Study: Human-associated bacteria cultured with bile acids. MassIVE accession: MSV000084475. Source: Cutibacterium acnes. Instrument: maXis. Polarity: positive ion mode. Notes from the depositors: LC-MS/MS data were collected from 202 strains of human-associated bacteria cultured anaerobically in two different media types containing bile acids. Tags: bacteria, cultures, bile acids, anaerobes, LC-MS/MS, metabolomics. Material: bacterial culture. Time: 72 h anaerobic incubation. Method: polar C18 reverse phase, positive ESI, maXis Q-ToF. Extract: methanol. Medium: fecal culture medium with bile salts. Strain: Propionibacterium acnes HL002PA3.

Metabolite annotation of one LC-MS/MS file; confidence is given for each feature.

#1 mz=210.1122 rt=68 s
121.0656 100 C8H9O+ (loss of C3H7NO2)
103.0537 44 C8H7+
104.0579 17
98.0585 17
93.0711 15
77.0373 10
183.1274 8
91.0565 7
147.8736 7
160.9983 6
145.9269 6
139.9979 6
179.9430 6
110.0694 6
122.0720 5
128.0216 5
105.0464 5
105.0726 5
122.0952 5
154.0757 5
137.0715 5
163.0886 5
Call: Composition C11H16NO3+; not identified further. Estimated probability 0.99.

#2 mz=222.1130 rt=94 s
119.0722 100 C8H9N+•
176.1071 76 C11H14NO+ (loss of CH2O2)
158.0967 61 C11H12N+ (loss of CH2O2 + H2O)
118.0661 23 C8H8N+
120.0763 21
129.0693 17 C10H9+ (loss of C2H7NO3)
91.0537 16 C7H7+
103.0528 15
143.0739 14 C10H9N+•
84.0828 13
104.0539 11
112.9867 11
84.0428 10
97.9693 10
145.9567 9
131.0854 9 C10H11+ (loss of C2H5NO3)
156.0790 8
90.9052 8
93.0689 8
133.0671 8
135.0320 8
178.1005 7
Call: Likely formula C12H15NO3 ([M+H]+, ion C12H16NO3+). Estimated probability 0.93.

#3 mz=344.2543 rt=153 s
86.0964 100 C5H12N+
199.1804 24 C11H23N2O+
87.0999 12
335.0921 11
229.1585 8 C16H21O+
187.1451 8 C9H19N2O2+
197.1297 8 C10H17N2O2+
185.1030 8
98.0966 8 C6H12N+
233.1509 7 C10H21N2O4+
143.0859 6 C11H11+
84.0806 6 C5H10N+
227.1802 5
132.1021 5 C6H14NO2+
134.0443 5 C4H8NO4+
85.0870 5
129.1040 5
194.0879 4
275.0811 4
200.1860 4
120.0805 4 C8H10N+
170.1181 4
Call: Composition C17H34N3O4+; not identified further. Estimated probability 0.94.
Structure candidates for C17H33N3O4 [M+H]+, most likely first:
Leu-Leu-Val, CC(C)CC(N)C(=O)NC(CC(C)C)C(=O)NC(C(=O)O)C(C)C 17%
Ile-Ile-Val, CCC(C)C(N)C(=O)NC(C(=O)NC(C(=O)O)C(C)C)C(C)CC 12%
Leu-Ile-Val, CCC(C)C(NC(=O)C(N)CC(C)C)C(=O)NC(C(=O)O)C(C)C 11%
Ile-Leu-Val, CCC(C)C(N)C(=O)NC(CC(C)C)C(=O)NC(C(=O)O)C(C)C 6%
none of these 54%

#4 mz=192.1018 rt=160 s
192.1025 100 precursor
150.0921 60 C9H12NO+ (loss of C2H2O)
135.0440 53 C8H7O2+ (loss of C3H7N)
134.0612 46 C8H8NO+ (loss of C3H6O)
120.0800 25 C8H10N+ (loss of C3H4O2)
107.0494 22 C7H7O+ (loss of C4H7NO)
149.0854 19
174.0946 16
181.0741 14
103.0522 13
150.0667 12
144.0432 11
164.0682 10
122.0597 9 C7H8NO+ (loss of C4H6O)
108.0789 8
106.0661 8 C7H8N+ (loss of C4H6O2)
107.0738 8 C7H9N+•
116.0294 7
122.0961 7 C8H12N+ (loss of C3H2O2)
180.9091 7
106.0078 7
146.0677 6
Call: Composition C11H14NO2+; not identified further. Estimated probability 1.00.

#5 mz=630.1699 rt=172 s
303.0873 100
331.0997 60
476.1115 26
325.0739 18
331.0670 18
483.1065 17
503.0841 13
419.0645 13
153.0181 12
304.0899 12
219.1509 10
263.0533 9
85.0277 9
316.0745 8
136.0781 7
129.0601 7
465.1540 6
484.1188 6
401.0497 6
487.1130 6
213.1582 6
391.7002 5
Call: Unassigned.

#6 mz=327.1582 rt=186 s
137.0601 100 C8H9O2+
133.0642 24 C9H9O+
122.0369 16 C7H6O2+•
163.0729 16
145.0643 13 C10H9O+
312.1393 11
135.0788 9
220.0910 9
103.0564 9
157.0650 9 C11H9O+
139.0664 9
290.7957 8
209.0955 8 C15H13O+
184.0880 7
245.0949 7
119.0493 7 C8H7O+
143.0524 7
177.0923 7 C11H13O2+
234.1264 7
253.0936 7
260.0092 7
256.0703 7
Call: Composition C20H23O4+; not identified further. Estimated probability 1.00.
Structure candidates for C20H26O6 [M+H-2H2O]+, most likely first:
Secoisolariciresinol, COc1cc(CC(CO)C(CO)Cc2ccc(O)c(OC)c2)ccc1O 28%
COc1ccc(CC(CO)C(CO)Cc2ccc(O)c(OC)c2)cc1O (in silico) 3%
none of these 69%

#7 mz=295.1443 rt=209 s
120.0807 100 C8H10N+
130.0668 31
222.1279 22 C16H16N+ (loss of C2H3NO2)
91.0537 15 C7H7+
121.0841 15
193.0811 10
112.1146 8
84.9614 7
105.0706 7 C8H9+
214.9228 7
232.1079 7
144.0809 6 C10H10N+
106.0661 6 C7H8N+
219.0233 6
223.1098 6
195.9882 6
280.2169 6
223.1327 6
250.1263 6
103.0575 6
112.0885 6
152.9347 6
Call: Composition C18H19N2O2+; not identified further. Estimated probability 0.92.

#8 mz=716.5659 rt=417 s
264.2689 100 C18H34N+
184.0743 28 C9H12O4+•
252.2671 17
265.2729 15
282.2869 14
536.4954 12 C38H64O+•
520.5048 9
310.9212 9
519.4930 8 C38H63+
272.2616 8
253.2748 7
506.4942 7 C33H64NO2+
518.4889 7
174.9507 7
283.2862 6
90.9758 6
378.9192 5
713.6266 5
137.1329 5 C10H17+
714.5695 5
266.2749 4
537.5135 4
Call: Lipid HexCer 34:1;O3 (C40H77NO9, [M+H]+); chains and positions are not fixed. Estimated probability 0.91.
